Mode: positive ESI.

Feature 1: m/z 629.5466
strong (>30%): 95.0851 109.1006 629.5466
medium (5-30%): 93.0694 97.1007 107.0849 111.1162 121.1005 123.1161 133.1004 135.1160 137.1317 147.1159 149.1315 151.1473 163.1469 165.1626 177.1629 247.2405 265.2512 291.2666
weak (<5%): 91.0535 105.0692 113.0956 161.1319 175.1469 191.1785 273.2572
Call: Tentative composition C41H73O4+. Retention time: 3146 s.
Peak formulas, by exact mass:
629.5466 C41H73O4+ precursor
291.2666 C20H35O+
273.2572 C20H33+
265.2512 C18H33O+
247.2405 C18H31+
191.1785 C14H23+
177.1629 C13H21+
175.1469 C13H19+
165.1626 C12H21+
163.1469 C12H19+
161.1319 C12H17+
151.1473 C11H19+
149.1315 C11H17+
147.1159 C11H15+
137.1317 C10H17+
135.1160 C10H15+
133.1004 C10H13+
123.1161 C9H15+
121.1005 C9H13+
113.0956 C7H13O+
111.1162 C8H15+
109.1006 C8H13+
107.0849 C8H11+
105.0692 C8H9+
97.1007 C7H13+
95.0851 C7H11+
93.0694 C7H9+
91.0535 C7H7+

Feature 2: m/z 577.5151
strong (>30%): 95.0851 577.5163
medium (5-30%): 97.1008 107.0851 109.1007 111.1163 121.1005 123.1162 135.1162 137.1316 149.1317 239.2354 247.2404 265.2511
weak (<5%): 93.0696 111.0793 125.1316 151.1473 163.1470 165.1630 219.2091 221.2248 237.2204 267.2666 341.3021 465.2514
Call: Ion formula C37H69O4+; adduct and structure open. Confidence 1.00. Retention time: 3148 s.
Peak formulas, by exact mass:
577.5163 C37H69O4+ precursor
341.3021 C21H41O3+
267.2666 C18H35O+
265.2511 C18H33O+
247.2404 C18H31+
239.2354 C16H31O+
237.2204 C16H29O+
221.2248 C16H29+
219.2091 C16H27+
165.1630 C12H21+
163.1470 C12H19+
151.1473 C11H19+
149.1317 C11H17+
137.1316 C10H17+
135.1162 C10H15+
125.1316 C9H17+
123.1162 C9H15+
121.1005 C9H13+
111.1163 C8H15+
111.0793 C7H11O+
109.1007 C8H13+
107.0851 C8H11+
97.1008 C7H13+
95.0851 C7H11+
93.0696 C7H9+

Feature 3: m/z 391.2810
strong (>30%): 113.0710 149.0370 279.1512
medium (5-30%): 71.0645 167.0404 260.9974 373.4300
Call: Unknown. Retention time: 3164 s.

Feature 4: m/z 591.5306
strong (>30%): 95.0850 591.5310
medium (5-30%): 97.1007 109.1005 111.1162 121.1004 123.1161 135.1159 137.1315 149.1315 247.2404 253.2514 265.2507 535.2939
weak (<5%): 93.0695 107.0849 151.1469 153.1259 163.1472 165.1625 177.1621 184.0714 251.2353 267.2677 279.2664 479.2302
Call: Likely formula C38H72O5 ([M+H-H2O]+, ion C38H71O4+). Confidence 0.94. Retention time: 3165 s.
Peak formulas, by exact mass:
591.5310 C38H71O4+ precursor
279.2664 C19H35O+
267.2677 C18H35O+
265.2507 C18H33O+
253.2514 C17H33O+
251.2353 C17H31O+
247.2404 C18H31+
177.1621 C13H21+
165.1625 C12H21+
163.1472 C12H19+
153.1259 C10H17O+
151.1469 C11H19+
149.1315 C11H17+
137.1315 C10H17+
135.1159 C10H15+
123.1161 C9H15+
121.1004 C9H13+
111.1162 C8H15+
109.1005 C8H13+
107.0849 C8H11+
97.1007 C7H13+
95.0850 C7H11+
93.0695 C7H9+

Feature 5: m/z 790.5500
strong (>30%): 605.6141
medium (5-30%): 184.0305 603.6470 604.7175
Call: No annotation. Retention time: 3178 s.

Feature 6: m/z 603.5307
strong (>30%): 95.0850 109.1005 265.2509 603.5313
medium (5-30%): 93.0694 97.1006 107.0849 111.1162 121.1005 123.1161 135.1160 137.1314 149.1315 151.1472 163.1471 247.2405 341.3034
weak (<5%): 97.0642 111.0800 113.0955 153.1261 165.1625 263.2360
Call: Likely formula C39H72O5 ([M+H-H2O]+, ion C39H71O4+). Confidence 0.96. Retention time: 3181 s.
Peak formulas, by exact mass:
603.5313 C39H71O4+ precursor
341.3034 C21H41O3+
265.2509 C18H33O+
263.2360 C18H31O+
247.2405 C18H31+
165.1625 C12H21+
163.1471 C12H19+
153.1261 C10H17O+
151.1472 C11H19+
149.1315 C11H17+
137.1314 C10H17+
135.1160 C10H15+
123.1161 C9H15+
121.1005 C9H13+
113.0955 C7H13O+
111.1162 C8H15+
111.0800 C7H11O+
109.1005 C8H13+
107.0849 C8H11+
97.1006 C7H13+
97.0642 C6H9O+
95.0850 C7H11+
93.0694 C7H9+

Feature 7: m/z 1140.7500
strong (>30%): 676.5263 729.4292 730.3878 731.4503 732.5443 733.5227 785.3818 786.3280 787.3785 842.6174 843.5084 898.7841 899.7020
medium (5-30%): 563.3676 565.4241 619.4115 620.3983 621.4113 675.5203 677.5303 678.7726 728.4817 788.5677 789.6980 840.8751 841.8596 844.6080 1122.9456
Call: Unassigned. Retention time: 3185 s.

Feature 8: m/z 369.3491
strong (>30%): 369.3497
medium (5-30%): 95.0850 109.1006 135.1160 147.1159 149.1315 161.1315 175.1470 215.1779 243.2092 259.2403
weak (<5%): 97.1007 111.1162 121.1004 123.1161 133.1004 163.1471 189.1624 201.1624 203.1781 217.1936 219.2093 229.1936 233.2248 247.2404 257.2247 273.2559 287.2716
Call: Ion formula C27H45+; adduct and structure open. Confidence 1.00. Retention time: 3189 s.
Peak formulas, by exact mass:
369.3497 C27H45+ precursor
287.2716 C21H35+ loss of C6H10
273.2559 C20H33+ loss of C7H12
259.2403 C19H31+
257.2247 C19H29+
247.2404 C18H31+
243.2092 C18H27+
233.2248 C17H29+
229.1936 C17H25+
219.2093 C16H27+
217.1936 C16H25+
215.1779 C16H23+
203.1781 C15H23+
201.1624 C15H21+
189.1624 C14H21+
175.1470 C13H19+
163.1471 C12H19+
161.1315 C12H17+
149.1315 C11H17+
147.1159 C11H15+
135.1160 C10H15+
133.1004 C10H13+
123.1161 C9H15+
121.1004 C9H13+
111.1162 C8H15+
109.1006 C8H13+
97.1007 C7H13+
95.0850 C7H11+

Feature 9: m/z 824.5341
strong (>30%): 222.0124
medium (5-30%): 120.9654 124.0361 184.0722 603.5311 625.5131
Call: Likely formula C43H80NO10P ([M+Na]+, ion C43H80NNaO10P+). Confidence 0.96. Retention time: 3191 s.
Ranked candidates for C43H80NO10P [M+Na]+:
CCCCCCCCC=CCCCCCCCC(=O)OCC(COP(=O)(O)OCC(N)C(=O)OC)OC(=O)CCCCCCCC=CCCCCCCCC (0.25)
CCCCCCCCC=CCCCCCCCC(=O)OCC(COP(=O)(O)OCCNCC(=O)O)OC(=O)CCCCCCCC=CCCCCCCCC (in silico) (0.05)
none of these (0.70)
Peak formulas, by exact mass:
222.0124 C4H10NNaO6P+
124.0361 C4H7NNaO2+

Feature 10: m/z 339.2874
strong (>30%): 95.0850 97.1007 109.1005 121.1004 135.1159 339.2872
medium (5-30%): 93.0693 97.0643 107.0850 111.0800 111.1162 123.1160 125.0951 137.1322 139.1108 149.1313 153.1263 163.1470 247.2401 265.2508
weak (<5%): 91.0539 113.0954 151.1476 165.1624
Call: Ion formula C21H39O3+; adduct and structure open. Confidence 1.00. Retention time: 3199 s.
Peak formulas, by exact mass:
339.2872 C21H39O3+ precursor
265.2508 C18H33O+ loss of C3H6O2
247.2401 C18H31+ loss of C3H8O3
165.1624 C12H21+
163.1470 C12H19+
153.1263 C10H17O+
151.1476 C11H19+
149.1313 C11H17+
139.1108 C9H15O+
137.1322 C10H17+
135.1159 C10H15+
125.0951 C8H13O+
123.1160 C9H15+
121.1004 C9H13+
113.0954 C7H13O+
111.1162 C8H15+
111.0800 C7H11O+
109.1005 C8H13+
107.0850 C8H11+
97.1007 C7H13+
97.0643 C6H9O+
95.0850 C7H11+
93.0693 C7H9+
91.0539 C7H7+

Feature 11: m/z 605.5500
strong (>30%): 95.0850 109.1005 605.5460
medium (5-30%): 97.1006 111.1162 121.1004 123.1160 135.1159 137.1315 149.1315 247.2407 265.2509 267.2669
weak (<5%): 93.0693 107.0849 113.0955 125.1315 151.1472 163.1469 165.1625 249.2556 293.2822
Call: Likely formula C39H74O5 ([M+H-H2O]+, ion C39H73O4+). Confidence 0.95. Retention time: 3233 s.
Peak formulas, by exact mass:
605.5460 C39H73O4+ precursor
293.2822 C20H37O+
267.2669 C18H35O+
265.2509 C18H33O+
249.2556 C18H33+
247.2407 C18H31+
165.1625 C12H21+
163.1469 C12H19+
151.1472 C11H19+
149.1315 C11H17+
137.1315 C10H17+
135.1159 C10H15+
125.1315 C9H17+
123.1160 C9H15+
121.1004 C9H13+
113.0955 C7H13O+
111.1162 C8H15+
109.1005 C8H13+
107.0849 C8H11+
97.1006 C7H13+
95.0850 C7H11+
93.0693 C7H9+

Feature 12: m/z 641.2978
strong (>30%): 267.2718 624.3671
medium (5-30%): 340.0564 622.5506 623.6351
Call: Unknown. Retention time: 3265 s.

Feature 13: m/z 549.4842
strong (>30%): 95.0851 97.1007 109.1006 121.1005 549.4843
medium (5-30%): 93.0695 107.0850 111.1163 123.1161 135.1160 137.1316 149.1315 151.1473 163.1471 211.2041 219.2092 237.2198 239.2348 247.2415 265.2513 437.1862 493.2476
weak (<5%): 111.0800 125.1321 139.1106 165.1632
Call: Likely formula C35H66O5 ([M+H-H2O]+, ion C35H65O4+). Confidence 0.91. Retention time: 3270 s.
Peak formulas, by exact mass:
549.4843 C35H65O4+ precursor
265.2513 C18H33O+
247.2415 C18H31+
239.2348 C16H31O+
237.2198 C16H29O+
219.2092 C16H27+
211.2041 C14H27O+
165.1632 C12H21+
163.1471 C12H19+
151.1473 C11H19+
149.1315 C11H17+
139.1106 C9H15O+
137.1316 C10H17+
135.1160 C10H15+
125.1321 C9H17+
123.1161 C9H15+
121.1005 C9H13+
111.1163 C8H15+
111.0800 C7H11O+
109.1006 C8H13+
107.0850 C8H11+
97.1007 C7H13+
95.0851 C7H11+
93.0695 C7H9+

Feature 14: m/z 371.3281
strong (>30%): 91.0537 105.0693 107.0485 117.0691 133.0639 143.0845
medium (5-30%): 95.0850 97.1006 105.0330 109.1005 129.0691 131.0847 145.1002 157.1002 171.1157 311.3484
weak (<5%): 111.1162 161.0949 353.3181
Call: Tentative composition C26H43O+. Confidence 0.78. Retention time: 3290 s.
Peak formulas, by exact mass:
353.3181 C26H41+ loss of H2O
171.1157 C13H15+
161.0949 C11H13O+
157.1002 C12H13+
145.1002 C11H13+
143.0845 C11H11+
133.0639 C9H9O+
131.0847 C10H11+
129.0691 C10H9+
117.0691 C9H9+
111.1162 C8H15+
109.1005 C8H13+
107.0485 C7H7O+
105.0693 C8H9+
105.0330 C7H5O+
97.1006 C7H13+
95.0850 C7H11+
91.0537 C7H7+

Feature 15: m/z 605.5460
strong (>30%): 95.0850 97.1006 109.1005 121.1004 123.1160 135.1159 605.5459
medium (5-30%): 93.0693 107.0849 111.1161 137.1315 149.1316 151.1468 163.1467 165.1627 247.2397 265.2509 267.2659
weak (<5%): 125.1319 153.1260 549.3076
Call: Likely formula C39H74O5 ([M+H-H2O]+, ion C39H73O4+). Likely class: Glycerolipids. Confidence 0.95. Retention time: 3297 s.
Peak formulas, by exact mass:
605.5459 C39H73O4+ precursor
267.2659 C18H35O+
265.2509 C18H33O+
247.2397 C18H31+
165.1627 C12H21+
163.1467 C12H19+
153.1260 C10H17O+
151.1468 C11H19+
149.1316 C11H17+
137.1315 C10H17+
135.1159 C10H15+
125.1319 C9H17+
123.1160 C9H15+
121.1004 C9H13+
111.1161 C8H15+
109.1005 C8H13+
107.0849 C8H11+
97.1006 C7H13+
95.0850 C7H11+
93.0693 C7H9+

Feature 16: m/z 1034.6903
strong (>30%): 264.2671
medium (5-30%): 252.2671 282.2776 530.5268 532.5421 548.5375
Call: Unassigned. Retention time: 3313 s.

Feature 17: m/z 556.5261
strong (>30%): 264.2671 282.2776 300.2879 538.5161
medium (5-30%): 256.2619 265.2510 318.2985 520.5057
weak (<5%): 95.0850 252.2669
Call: Likely formula C34H69NO4 ([M+H]+, ion C34H70NO4+). Confidence 0.98. Retention time: 3325 s.
Peak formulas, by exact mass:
538.5161 C34H68NO3+ loss of H2O
520.5057 C34H66NO2+ loss of 2 H2O
318.2985 C18H40NO3+
300.2879 C18H38NO2+
282.2776 C18H36NO+
265.2510 C18H33O+
264.2671 C18H34N+
256.2619 C16H34NO+
252.2669 C17H34N+
95.0850 C7H11+

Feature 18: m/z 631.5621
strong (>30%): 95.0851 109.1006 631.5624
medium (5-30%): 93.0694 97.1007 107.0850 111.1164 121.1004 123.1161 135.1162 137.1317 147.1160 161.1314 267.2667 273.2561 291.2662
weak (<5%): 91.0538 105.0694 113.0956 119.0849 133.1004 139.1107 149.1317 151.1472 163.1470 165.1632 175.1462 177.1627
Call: Tentative composition C41H75O4+. Retention time: 3328 s.
Peak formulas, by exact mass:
631.5624 C41H75O4+ precursor
291.2662 C20H35O+
273.2561 C20H33+
267.2667 C18H35O+
177.1627 C13H21+
175.1462 C13H19+
165.1632 C12H21+
163.1470 C12H19+
161.1314 C12H17+
151.1472 C11H19+
149.1317 C11H17+
147.1160 C11H15+
139.1107 C9H15O+
137.1317 C10H17+
135.1162 C10H15+
133.1004 C10H13+
123.1161 C9H15+
121.1004 C9H13+
119.0849 C9H11+
113.0956 C7H13O+
111.1164 C8H15+
109.1006 C8H13+
107.0850 C8H11+
105.0694 C8H9+
97.1007 C7H13+
95.0851 C7H11+
93.0694 C7H9+
91.0538 C7H7+

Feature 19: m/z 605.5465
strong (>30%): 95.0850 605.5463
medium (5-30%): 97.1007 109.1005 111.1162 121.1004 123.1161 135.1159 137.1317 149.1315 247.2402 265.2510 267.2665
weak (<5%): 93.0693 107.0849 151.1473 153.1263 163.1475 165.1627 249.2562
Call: Likely formula C39H74O5 ([M+H-H2O]+, ion C39H73O4+). Likely class: Glycerolipids. Confidence 0.95. Retention time: 3357 s.
Peak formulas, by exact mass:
605.5463 C39H73O4+ precursor
267.2665 C18H35O+
265.2510 C18H33O+
249.2562 C18H33+
247.2402 C18H31+
165.1627 C12H21+
163.1475 C12H19+
153.1263 C10H17O+
151.1473 C11H19+
149.1315 C11H17+
137.1317 C10H17+
135.1159 C10H15+
123.1161 C9H15+
121.1004 C9H13+
111.1162 C8H15+
109.1005 C8H13+
107.0849 C8H11+
97.1007 C7H13+
95.0850 C7H11+
93.0693 C7H9+

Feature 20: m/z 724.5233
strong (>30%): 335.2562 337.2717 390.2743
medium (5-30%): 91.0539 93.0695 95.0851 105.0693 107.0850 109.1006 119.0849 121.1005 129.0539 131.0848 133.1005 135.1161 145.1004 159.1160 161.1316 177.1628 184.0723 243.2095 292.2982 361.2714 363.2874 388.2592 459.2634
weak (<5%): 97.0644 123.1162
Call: Likely formula C41H74NO7P ([M+H]+, ion C41H75NO7P+). Confidence 0.92. Retention time: 3374 s.
Peak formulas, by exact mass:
390.2743 C20H41NO4P+
363.2874 C23H39O3+
361.2714 C23H37O3+
337.2717 C21H37O3+
335.2562 C21H35O3+
292.2982 C20H38N+
243.2095 C18H27+
184.0723 C5H15NO4P+
177.1628 C13H21+
161.1316 C12H17+
159.1160 C12H15+
145.1004 C11H13+
135.1161 C10H15+
133.1005 C10H13+
131.0848 C10H11+
129.0539 C6H9O3+
123.1162 C9H15+
121.1005 C9H13+
119.0849 C9H11+
109.1006 C8H13+
107.0850 C8H11+
105.0693 C8H9+
97.0644 C6H9O+
95.0851 C7H11+
93.0695 C7H9+
91.0539 C7H7+

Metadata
Organism: Homo sapiens
Instrument: LTQ Orbitrap Velos
Sample: treatment: icMERS-CoV infection; method: lipidomics, positive mode, LC-MS/MS, LTQ Orbitrap Velos; extract: MPLEx chloroform/methanol, lipid phase; material: primary human airway epithelial cells; time: 48 h
Data set: Primary human airway epithelial cells lipidome response to an icMERS coronavirus
Repository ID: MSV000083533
